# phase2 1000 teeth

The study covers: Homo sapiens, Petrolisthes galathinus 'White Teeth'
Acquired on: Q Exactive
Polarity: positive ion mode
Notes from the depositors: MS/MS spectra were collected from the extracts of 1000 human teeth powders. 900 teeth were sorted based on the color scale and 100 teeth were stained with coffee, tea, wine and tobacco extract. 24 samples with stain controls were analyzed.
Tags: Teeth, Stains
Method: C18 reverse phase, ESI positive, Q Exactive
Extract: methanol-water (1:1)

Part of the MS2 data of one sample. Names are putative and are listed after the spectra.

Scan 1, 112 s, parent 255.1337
237.1240(2) 209.1283(45)[C11H17N2O2+] 181.1330(9)[C10H17N2O+] 157.8681(2) 144.1018(68)[C7H14NO2+] 132.1017(3) 124.0392(3) 120.0807(3) 116.0706(12)[C5H10NO2+] 98.0964(34)[C6H12N+] 98.0599(37)[C5H8NO+] 96.0442(25)[C5H6NO+] 88.0393(100)[C3H6NO2+] 86.0964(23)[C5H12N+] 84.0443(2)
Scan 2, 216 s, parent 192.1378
192.1378(100)[C12H18NO+ precursor] 168.9463(3) 133.0647(13)[C9H9O+] 128.0189(9) 123.9643(3) 119.0490(57)[C8H7O+] 107.0849(2)[C8H11+] 105.0699(4)[C8H9+] 96.0338(2) 92.9375(2)
Scan 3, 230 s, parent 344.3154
344.3158(100)[C20H42NO3+ precursor] 326.3048(62)[C20H40NO2+] 144.0805(1) 104.0705(21)[C4H10NO2+] 83.0855(3)[C6H11+]
Scan 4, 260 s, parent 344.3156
344.3158(100)[C20H42NO3+ precursor] 111.1166(4)[C8H15+] 104.0705(74)[C4H10NO2+] 97.1011(11)[C7H13+] 83.0855(11)[C6H11+]
Scan 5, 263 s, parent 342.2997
342.3003(100)[C20H40NO3+ precursor] 239.2368(34)[C16H31O+] 229.1591(1) 169.1586(14) 151.1478(3)[C11H19+] 109.1010(8)[C8H13+] 104.0705(10)[C4H10NO2+] 97.1011(2)[C7H13+] 95.0854(28)[C7H11+] 85.1012(11)[C6H13+] 83.0855(4)[C6H11+] 81.0700(10)[C6H9+] 80.9480(1)
Scan 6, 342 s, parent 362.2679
344.2571(52)[C22H34NO2+] 326.3048(24) 324.3627(21) 234.1487(13)[C14H20NO2+] 232.1329(9)[C14H18NO2+] 159.1165(15)[C12H15+] 150.1277(16)[C10H16N+] 135.1165(38)[C10H15+] 133.1011(13)[C10H13+] 132.0805(16)[C9H10N+] 131.0852(13)[C10H11+] 119.0854(11)[C9H11+] 118.0650(10)[C8H8N+] 117.0698(13)[C9H9+] 107.0854(25)[C8H11+] 105.0696(14)[C8H9+] 104.0704(11)[C4H10NO2+] 95.0855(42)[C7H11+] 93.0697(54)[C7H9+] 91.0541(28)[C7H7+] 81.0699(100)[C6H9+] 79.0543(42)[C6H7+]
Scan 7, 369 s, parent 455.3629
455.3633(8)[C29H47N2O2+ precursor] 438.3362(100)[C29H44NO2+] 392.3310(14)[C28H42N+] 382.3467(17)[C27H44N+] 378.3149(13)[C27H40N+] 210.0912(3) 188.0702(8)[C11H10NO2+] 182.0962(5)[C13H12N+] 168.0806(21)[C12H10N+] 146.0599(2) 144.0806(13)[C10H10N+] 130.0651(8)[C9H8N+]
Scan 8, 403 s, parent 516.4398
375.1722(3) 354.3365(61)[C22H44NO2+] 163.1116(100)[C11H15O+] 135.1165(3) 123.0805(4) 111.1168(2) 97.1012(4) 90.0549(40)[C3H8NO2+] 83.0857(4)
Scan 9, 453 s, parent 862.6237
520.5081(17)[C34H66NO2+] 502.4983(4)[C34H64NO+] 282.2785(10)[C18H36NO+] 264.2681(100)[C18H34N+] 252.2683(8)[C17H34N+]
Scan 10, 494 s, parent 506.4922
506.4923(4)[C33H64NO2+ precursor] 268.2628(11)[C17H34NO+] 264.2681(8)[C18H34N+] 250.2525(100)[C17H32N+] 238.2526(11)[C16H32N+] 82.0651(4)[C5H8N+]
Scan 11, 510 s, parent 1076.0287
520.5079(22) 502.4967(4)[C34H64NO+] 282.2786(10)[C18H36NO+] 264.2681(100)[C18H34N+] 252.2680(9)[C17H34N+]
Scan 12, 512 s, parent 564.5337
546.5240(10)[C36H68NO2+] 528.5111(3) 282.2789(7)[C18H36NO+] 280.2629(11)[C18H34NO+] 264.2681(70)[C18H34N+] 262.2524(100)[C18H32N+] 252.2679(6)[C17H34N+] 250.2524(9)[C17H32N+] 95.0853(2) 82.0652(7)[C5H8N+] 79.0542(2)
Scan 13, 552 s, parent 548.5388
548.5399(5)[C36H70NO2+ precursor] 530.5302(2) 282.2787(11)[C18H36NO+] 264.2682(100)[C18H34N+] 252.2685(9)[C17H34N+] 236.2371(13)[C16H30N+] 82.0652(4)[C5H8N+]

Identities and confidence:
1 (255.1337): Likely formula C12H18N2O4 ([M+H]+, ion C12H19N2O4+).
2 (192.1378): Ion formula C12H18NO+; adduct and structure open. Likely class: Benzene and substituted derivatives.
3 (344.3154): Ion formula C20H42NO3+; adduct and structure open.
4 (344.3156): Ion formula C20H42NO3+; adduct and structure open. Likely class: Carboxylic acids and derivatives.
Structure candidates, most likely first: 2-[2-hydroxyhexadecyl(dimethyl)azaniumyl]acetate, CCCCCCCCCCCCCCC(O)C[N+](C)(C)CC(=O)[O-] as [M+H]+: 0.07; carboxymethyl-(1-hydroxyhexadecyl)-dimethylazanium, CCCCCCCCCCCCCCCC(O)[N+](C)(C)CC(=O)O as [M]+: 0.05; not listed: 0.88
5 (342.2997): Level 3: related to the [M+H]+ ion of N-palmitoylglycine, CCCCCCCCCCCCCCCC(=O)NCC(=O)O, with +C2H4 (+28.0313 Da). Formula C20H39NO3, [M+H]+. The link is tentative.
6 (362.2679): Ion formula C22H36NO3+; adduct and structure open.
7 (455.3629): Likely formula C29H46N2O2 ([M+H]+, ion C29H47N2O2+).
Structure candidates for C29H46N2O2 [M+H]+, most likely first: CCCCCCCCCCCCCCCCCC1NC(C(=O)O)Cc2c1[nH]c1ccccc21 (in silico): 0.20; not listed: 0.80
8 (516.4398): Ion formula C33H58NO3+; adduct and structure open.
9 (862.6237): [M+H]+ of Hex2Cer 18:1;O2/16:0, C46H87NO13; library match, given at the level the spectrum supports.
10 (506.4922): Likely formula C33H65NO3 ([M+H-H2O]+, ion C33H64NO2+). Likely class: Sphingolipids.
11 (1076.0287): Ion formula C68H135N2O6+; adduct and structure open. Likely class: Sphingolipids.
12 (564.5337): ceramide; Cer 36:2;O2; C36H69NO3; [M+H]+.
13 (548.5388): Lipid: Cer 18:1;O2/18:0 (C36H71NO3, [M+H-H2O]+).
